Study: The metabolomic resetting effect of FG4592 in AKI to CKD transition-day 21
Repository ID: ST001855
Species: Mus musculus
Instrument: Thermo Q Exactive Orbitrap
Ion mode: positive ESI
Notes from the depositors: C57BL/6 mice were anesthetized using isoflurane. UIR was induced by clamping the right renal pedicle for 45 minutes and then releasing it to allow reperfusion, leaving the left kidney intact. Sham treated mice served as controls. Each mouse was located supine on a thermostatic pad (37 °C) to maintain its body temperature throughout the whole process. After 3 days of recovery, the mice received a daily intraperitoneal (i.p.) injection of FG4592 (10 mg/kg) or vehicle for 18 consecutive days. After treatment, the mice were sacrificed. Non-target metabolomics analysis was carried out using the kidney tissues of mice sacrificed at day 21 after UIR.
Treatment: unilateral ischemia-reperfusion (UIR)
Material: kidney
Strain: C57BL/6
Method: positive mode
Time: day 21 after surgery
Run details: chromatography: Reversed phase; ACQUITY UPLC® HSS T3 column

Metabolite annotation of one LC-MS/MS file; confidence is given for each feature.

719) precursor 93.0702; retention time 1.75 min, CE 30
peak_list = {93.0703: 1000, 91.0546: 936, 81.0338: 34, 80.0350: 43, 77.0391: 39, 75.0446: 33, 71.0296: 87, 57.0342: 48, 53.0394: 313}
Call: Unassigned.

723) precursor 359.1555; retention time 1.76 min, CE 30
peak_list = {302.1344: (93, "C12H20N3O6+ (C2H3NO lost)"), 189.0869: (297, "C7H13N2O4+ (C7H10N2O3 lost)"), 171.0762: (531, "C7H11N2O3+ (C7H12N2O4 lost)"), 144.0853: 32, 143.0814: (1000, "C6H11N2O2+"), 86.0604: (427, "C4H8NO+")}
Call: Likely formula C14H22N4O7 ([M+H]+, ion C14H23N4O7+). Class: Carboxylic acids and derivatives.
Candidates for C14H22N4O7 [M+H]+, with the chance of each: NCC(=O)N1CC(O)CC1C(=O)N1CC(O)CC1C(=O)NCC(=O)O (in silico), p=0.17 | none of these, p=0.83

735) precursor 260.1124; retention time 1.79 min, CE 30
peak_list = {260.1124: (923, "C11H18NO6+ precursor"), 243.1058: 61, 242.1020: (1000, "C11H16NO5+ (H2O lost)"), 232.1177: (355, "C10H18NO5+ (CO lost)"), 214.1073: (255, "C10H16NO4+ (CH2O2 lost)"), 198.0758: (60, "C9H12NO4+ (C2H6O2 lost)"), 196.0963: (64, "C10H14NO3+ (CH2O2 + H2O lost)"), 189.0870: 63, 185.1534: 32, 144.1019: (135, "C7H14NO2+ (C4H4O4 lost)"), 128.0706: (530, "C6H10NO2+ (C5H8O4 lost)"), 127.0502: 481, 127.0405: 61, 116.0708: (340, "C5H10NO2+ (C6H8O4 lost)"), 114.0553: 35, 100.0761: 36, 98.9845: 72, 97.0287: (66, "C5H5O2+ (C6H13NO4 lost)"), 85.0290: 37, 81.0461: 41, 70.0666: 113}
Call: Ion formula C11H18NO6+; adduct and structure open. Another ion of the same compound would help confirm this.

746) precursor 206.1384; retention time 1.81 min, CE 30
peak_list = {206.1385: (1000, "C9H20NO4+ precursor"), 150.0266: 43, 149.0232: 155, 147.0650: (218, "C6H11O4+ (C3H9N lost)"), 132.1019: (73, "C6H14NO2+ (C3H6O2 lost)"), 129.0547: (28, "C6H9O3+ (C3H11NO lost)"), 115.0390: 18, 97.0287: (17, "C5H5O2+ (C4H15NO2 lost)"), 88.0396: 12, 85.0288: 14, 75.0446: (47, "C3H7O2+ (C6H13NO2 lost)"), 73.0289: (65, "C3H5O2+ (C6H15NO2 lost)"), 69.0341: (46, "C4H5O+ (C5H15NO3 lost)"), 60.0815: (380, "C3H10N+ (C6H10O4 lost)"), 57.0706: (70, "C4H9+ (C5H11NO4 lost)"), 55.0186: (15, "C3H3O+ (C6H17NO3 lost)")}
Call: Ion formula C9H20NO4+; adduct and structure open.
Candidates for C9H20NO4 [M]+, with the chance of each: C[N+](C)(C)CCC(=O)OCC(O)CO (in silico), p=0.10 | COC(=O)CC(O)C(O)C[N+](C)(C)C (in silico), p=0.07 | none of these, p=0.83

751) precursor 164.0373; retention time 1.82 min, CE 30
peak_list = {164.0340: 66, 146.0269: (332, "C5H8NO2S+ (H2O lost)"), 118.0323: (81, "C4H8NOS+ (CH2O2 lost)"), 105.0007: (42, "C3H5O2S+ (C2H5NO lost)"), 101.0059: (31, "C4H5OS+ (CH5NO2 lost)"), 100.0219: (1000, "C4H6NS+ (CH2O2 + H2O lost)"), 74.0065: 51, 60.0451: 73}
Call: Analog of 3-hydroxypropionyl glycine (O=C(O)CNC(=O)CCO); mass difference +15.9772, +S -O. That gives C5H9NO3S ([M+H]+). The link is tentative.

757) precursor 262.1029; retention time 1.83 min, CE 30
peak_list = {217.1170: 94, 203.0486: 212, 200.0916: 761, 199.1078: 107, 198.0879: (382, "C8H12N3O3+ (CH2O2 + H2O lost)"), 173.0556: (701, "C6H9N2O4+ (C3H7NO2 lost)"), 155.0452: (141, "C6H7N2O3+ (C3H9NO3 lost)"), 148.0605: (169, "C5H10NO4+ (C4H6N2O2 lost)"), 147.1127: (106, "C6H15N2O2+ (C3HNO4 lost)"), 147.0762: (523, "C5H11N2O3+ (C4H5NO3 lost)"), 145.0606: (1000, "C5H9N2O3+ (C4H7NO3 lost)"), 144.1018: (532, "C7H14NO2+ (C2H2N2O4 lost)"), 133.0605: (124, "C4H9N2O3+ (C5H7NO3 lost)"), 130.0861: (86, "C6H12NO2+ (C3H4N2O4 lost)"), 130.0499: (182, "C5H8NO3+ (C4H8N2O3 lost)"), 129.0657: (78, "C5H9N2O2+ (C4H7NO4 lost)"), 128.0342: (94, "C5H6NO3+ (C4H10N2O3 lost)"), 127.0502: (634, "C5H7N2O2+ (C4H9NO4 lost)"), 120.1020: (999, "C5H14NO2+ (C4H2N2O4 lost)"), 118.0864: (90, "C5H12NO2+ (C4H4N2O4 lost)"), 117.0658: (82, "C4H9N2O2+ (C5H7NO4 lost)"), 116.0705: (89, "C5H10NO2+ (C4H6N2O4 lost)"), 114.0549: (99, "C5H8NO2+ (C4H8N2O4 lost)"), 102.0916: (287, "C5H12NO+ (C4H4N2O5 lost)"), 102.0551: (128, "C4H8NO2+ (C5H8N2O4 lost)"), 101.0713: (156, "C4H9N2O+ (C5H7NO5 lost)"), 100.0396: (162, "C4H6NO2+ (C5H10N2O4 lost)"), 99.0555: (78, "C4H7N2O+ (C5H9NO5 lost)"), 90.0554: (686, "C3H8NO2+ (C6H8N2O4 lost)"), 88.0397: (107, "C3H6NO2+ (C6H10N2O4 lost)"), 84.0812: (554, "C5H10N+ (C4H6N2O6 lost)"), 84.0449: (194, "C4H6NO+ (C5H10N2O5 lost)"), 74.0241: (138, "C2H4NO2+ (C7H12N2O4 lost)"), 70.0656: (112, "C4H8N+ (C5H8N2O6 lost)"), 70.0293: (574, "C3H4NO+ (C6H12N2O5 lost)"), 60.0815: (109, "C3H10N+")}
Call: Likely formula C9H15N3O6 ([M+H]+, ion C9H16N3O6+).

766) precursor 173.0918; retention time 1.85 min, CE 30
peak_list = {173.0921: (1000, "C7H13N2O3+ precursor"), 149.9611: 13, 149.9405: 74, 148.9771: 17, 146.9613: 52, 145.0970: (19, "C6H13N2O2+ (CO lost)"), 141.0661: (28, "C6H9N2O2+ (CH4O lost)"), 131.9740: 15, 131.9294: 24, 131.0816: (28, "C5H11N2O2+ (C2H2O lost)"), 128.9507: 42, 128.1068: 23, 128.0707: (156, "C6H10NO2+ (CH3NO lost)"), 127.0866: (270, "C6H11N2O+ (CH2O2 lost)"), 126.0915: 14, 123.9455: 16, 114.0552: (428, "C5H8NO2+ (C2H5NO lost)"), 113.9639: 15, 109.1014: 20, 105.9349: 17, 99.0555: (20, "C4H7N2O+ (C3H6O2 lost)"), 97.0763: (68, "C5H9N2+ (C2H4O3 lost)"), 95.0608: (30, "C5H7N2+ (C2H6O3 lost)"), 74.0606: (17, "C3H8NO+ (C4H5NO2 lost)"), 70.0657: (68, "C4H8N+ (C3H5NO3 lost)"), 68.0502: 14}
Call: Ion formula C7H13N2O3+; adduct and structure open.

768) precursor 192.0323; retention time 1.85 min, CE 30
peak_list = {192.0323: (127, "C6H10NO4S+ precursor"), 175.0058: 38, 146.0269: (1000, "C5H8NO2S+ (CH2O2 lost)"), 105.0007: (109, "C3H5O2S+ (C3H5NO2 lost)"), 100.0218: (159, "C4H6NS+ (C2H4O4 lost)"), 88.0397: (238, "C3H6NO2+ (C3H4O2S lost)"), 86.9903: (72, "C3H3OS+ (C3H7NO3 lost)"), 58.9956: 32}
Call: Ion formula C6H10NO4S+; adduct and structure open. Class: Carboxylic acids and derivatives.

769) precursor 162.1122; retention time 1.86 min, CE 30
peak_list = {162.1123: (1000, "C7H16NO3+ precursor"), 146.9616: 14, 144.0654: 84, 143.9966: 10, 134.0812: (20, "C5H12NO3+ (C2H4 lost)"), 134.0601: 15, 133.9726: 21, 133.0283: 16, 132.9664: 17, 131.0856: 9, 121.0647: 16, 120.0656: (14, "C4H10NO3+ (C3H6 lost)"), 119.0689: 9, 118.0653: 31, 117.9800: 28, 117.0548: (18, "C5H9O3+ (C2H7N lost)"), 116.9722: 19, 116.0707: (83, "C5H10NO2+ (C2H6O lost)"), 116.0165: 17, 114.9563: 14, 103.0393: (119, "C4H7O3+ (C3H9N lost)"), 102.9705: 16, 102.0916: (54, "C5H12NO+ (C2H4O2 lost)"), 102.0553: (24, "C4H8NO2+ (C3H8O lost)"), 99.0444: (13, "C5H7O2+ (C2H9NO lost)"), 98.0604: (114, "C5H8NO+ (C2H8O2 lost)"), 97.0287: 9, 88.0397: (12, "C3H6NO2+ (C4H10O lost)"), 88.0221: 17, 85.0288: (34, "C4H5O2+ (C3H11NO lost)"), 84.9601: 58, 84.0448: (11, "C4H6NO+ (C3H10O2 lost)"), 81.0341: (20, "C5H5O+ (C2H11NO2 lost)"), 74.0605: (19, "C3H8NO+ (C4H8O2 lost)"), 60.0815: (98, "C3H10N+ (C4H6O3 lost)"), 57.0342: (12, "C3H5O+ (C4H11NO2 lost)")}
Call: Ion formula C7H16NO3+; adduct and structure open. Class: Organonitrogen compounds.

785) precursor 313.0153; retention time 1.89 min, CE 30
peak_list = {241.0312: 38, 223.0203: 39, 205.9576: (118, "C5H4NO4S2+ (C3H9NO3 lost)"), 191.9961: (320, "C5H6NO5S+ (C3H7NO2S lost)"), 179.9783: 37, 177.9990: 148, 161.9675: 65, 153.9986: 41, 151.9833: 192, 150.0219: (40, "C4H8NO3S+ (C4H5NO4S lost)"), 148.0062: (1000, "C4H6NO3S+ (C4H7NO4S lost)"), 133.9730: 39, 122.0269: (123, "C3H8NO2S+ (C5H5NO5S lost)"), 120.0115: (750, "C3H6NO2S+ (C5H7NO5S lost)"), 117.9959: (89, "C3H4NO2S+ (C5H9NO5S lost)"), 102.0011: (156, "C3H4NOS+"), 74.0065: (682, "C2H4NS+"), 71.0861: 34, 57.0707: (42, "C4H9+")}
Call: Likely formula C8H12N2O7S2 ([M+H]+, ion C8H13N2O7S2+). Class: Carboxylic acids and derivatives.
Candidates for C8H12N2O7S2 [M+H]+, with the chance of each: NC(CSSCC(NC(=O)C(=O)O)C(=O)O)C(=O)O, p=0.46 | NC(CSSCC(N)C(=O)OC(=O)O)C(=O)OC=O, p=0.05 | none of these, p=0.49

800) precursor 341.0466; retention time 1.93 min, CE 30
peak_list = {341.0476: (139, "C10H17N2O7S2+ precursor"), 282.0649: (91, "C9H16NO7S+ (CHNS lost)"), 264.0531: 33, 251.9992: (45, "C7H10NO5S2+ (C3H7NO2 lost)"), 222.0428: (585, "C7H12NO5S+ (C3H5NO2S lost)"), 221.0304: 45, 220.0273: (1000, "C7H10NO5S+ (C3H7NO2S lost)"), 205.9935: (95, "C6H8NO3S2+ (C4H9NO4 lost)"), 192.0322: (102, "C6H10NO4S+ (C4H7NO3S lost)"), 179.0480: 33, 176.0375: (75, "C6H10NO3S+ (C4H7NO4S lost)"), 174.0220: (384, "C6H8NO3S+ (C4H9NO4S lost)"), 172.0064: 39, 162.0223: (47, "C5H8NO3S+ (C5H9NO4S lost)"), 151.9833: 611, 144.0658: 32, 128.0160: (54, "C5H6NOS+"), 127.0391: 39, 122.0271: (295, "C3H8NO2S+"), 120.0115: (260, "C3H6NO2S+"), 118.0500: (200, "C4H8NO3+"), 100.0219: (43, "C4H6NS+"), 74.0242: (149, "C2H4NO2+"), 60.0815: (48, "C3H10N+")}
Call: Likely formula C10H16N2O7S2 ([M+H]+, ion C10H17N2O7S2+). Class: Carboxylic acids and derivatives.
Candidates for C10H16N2O7S2 [M+H]+, with the chance of each: NC(CSSC(C(=O)CCC(=O)O)C(N)C(=O)O)C(=O)O, p=0.09 | NC(CSSCC(NC(=O)CCC(=O)O)C(=O)O)C(=O)O (in silico), p=0.07 | none of these, p=0.84

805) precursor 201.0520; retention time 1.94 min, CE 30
peak_list = {177.9561: 131, 155.9745: 90, 154.0414: 47, 146.9613: 53, 142.0861: 44, 128.9507: 30, 127.0155: (702, "C2H8O4P+ (C3H6O2 lost)"), 125.9609: 39, 116.9949: (65, "H6O5P+ (C5H8O lost)"), 98.9845: (1000, "H4O4P+ (C5H10O2 lost)"), 84.0812: 30, 69.0705: (41, "C5H9+ (H5O6P lost)")}
Call: Likely formula C5H13O6P ([M+H]+, ion C5H14O6P+).
Candidates for C5H13O6P [M+H]+, with the chance of each: 1,3-dihydroxypropan-2-yl ethyl hydrogen phosphate, CCOP(=O)(O)OC(CO)CO, p=0.09 | 2,3-dihydroxypropyl ethyl hydrogen phosphate, CCOP(=O)(O)OCC(O)CO, p=0.08 | none of these, p=0.83

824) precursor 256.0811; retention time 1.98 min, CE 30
peak_list = {133.0496: (70, "C5H9O4+ (C6H5NO2 lost)"), 125.0428: 33, 124.0394: (1000, "C6H6NO2+ (C5H8O4 lost)"), 115.0392: (43, "C5H7O3+ (C6H7NO3 lost)"), 85.0289: 31, 57.0342: 39}
Call: Ion formula C11H14NO6+; adduct and structure open.

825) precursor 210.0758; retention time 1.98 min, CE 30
peak_list = {210.0757: (515, "C10H12NO4+ precursor"), 205.9273: 59, 164.1068: 35, 131.0340: (129, "C5H7O4+ (C5H5N lost)"), 86.0969: 56, 85.0289: (409, "C4H5O2+ (C6H7NO2 lost)"), 80.0500: (1000, "C5H6N+ (C5H6O4 lost)"), 70.0658: (50, "C4H8N+ (C6H4O4 lost)")}
Call: Likely formula C10H12NO4 ([M]+, ion C10H12NO4+).
Candidates for C10H12NO4 [M]+, with the chance of each: O=C(O)CCC(C(=O)O)[n+]1ccccc1 (in silico), p=0.22 | none of these, p=0.78

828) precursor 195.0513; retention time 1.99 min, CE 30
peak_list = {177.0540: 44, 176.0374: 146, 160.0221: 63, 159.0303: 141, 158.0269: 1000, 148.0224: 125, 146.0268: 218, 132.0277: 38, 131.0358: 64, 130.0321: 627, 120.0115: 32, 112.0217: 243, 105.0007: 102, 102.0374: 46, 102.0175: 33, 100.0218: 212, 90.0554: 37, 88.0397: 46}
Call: Not annotated.

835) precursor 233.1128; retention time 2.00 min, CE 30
peak_list = {233.1128: (72, "C9H17N2O5+ precursor"), 216.0325: 41, 188.0376: 39, 187.1076: (53, "C8H15N2O3+ (CH2O2 lost)"), 170.0810: (410, "C8H12NO3+ (CH5NO2 lost)"), 169.0968: (77, "C8H13N2O2+ (CH2O2 + H2O lost)"), 130.0862: (62, "C6H12NO2+ (C3H5NO3 lost)"), 127.0948: 42, 126.0913: (1000, "C7H12NO+ (C2H5NO4 lost)"), 85.0288: 39, 84.0812: (457, "C5H10N+ (C4H7NO5 lost)"), 70.0657: (50, "C4H8N+ (C5H9NO5 lost)"), 60.0814: 30}
Call: Likely formula C9H16N2O5 ([M+H]+, ion C9H17N2O5+). Class: Carboxylic acids and derivatives.
Candidates for C9H16N2O5 [M+H]+, with the chance of each: 2-amino-6-[(2-carboxyacetyl)amino]hexanoic acid, NC(CCCCNC(=O)CC(=O)O)C(=O)O, p=0.24 | none of these, p=0.76

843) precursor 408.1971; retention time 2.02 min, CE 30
peak_list = {315.2573: 55, 211.9984: 86, 205.1188: (96, "C8H17N2O4+"), 204.0867: (390, "C8H14NO5+"), 186.0762: (364, "C8H12NO4+"), 173.0556: (56, "C6H9N2O4+"), 168.0653: (637, "C8H10NO3+"), 144.0655: (201, "C6H10NO3+"), 138.0549: (1000, "C7H8NO2+"), 126.0550: (379, "C6H8NO2+"), 118.0862: (403, "C5H12NO2+"), 115.0746: 53, 114.0550: (45, "C5H8NO2+"), 84.0811: (57, "C5H10N+"), 84.0451: (44, "C4H6NO+"), 72.0814: (475, "C4H10N+"), 60.0817: (49, "C3H10N+"), 60.0473: 47}
Call: Likely formula C16H29N3O9 ([M+H]+, ion C16H30N3O9+).
Candidates for C16H29N3O9 [M+H]+, with the chance of each: CC(=O)NC1C(OCC(N)C(=O)NC(C(=O)O)C(C)C)OC(CO)C(O)C1O (in silico), p=0.20 | none of these, p=0.80

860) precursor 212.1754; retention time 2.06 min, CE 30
peak_list = {212.1755: (207, "C11H22N3O+ precursor"), 154.1058: 46, 153.1021: (1000, "C8H13N2O+ (C3H9N lost)"), 152.0375: 58, 126.0914: 36, 120.0115: 39, 116.0707: 39, 112.0758: (60, "C6H10NO+ (C5H12N2 lost)"), 84.0812: (52, "C5H10N+ (C6H12N2O lost)"), 70.0657: (167, "C4H8N+ (C7H14N2O lost)"), 60.0815: 33, 58.0659: 33}
Call: Ion formula C11H22N3O+; adduct and structure open.
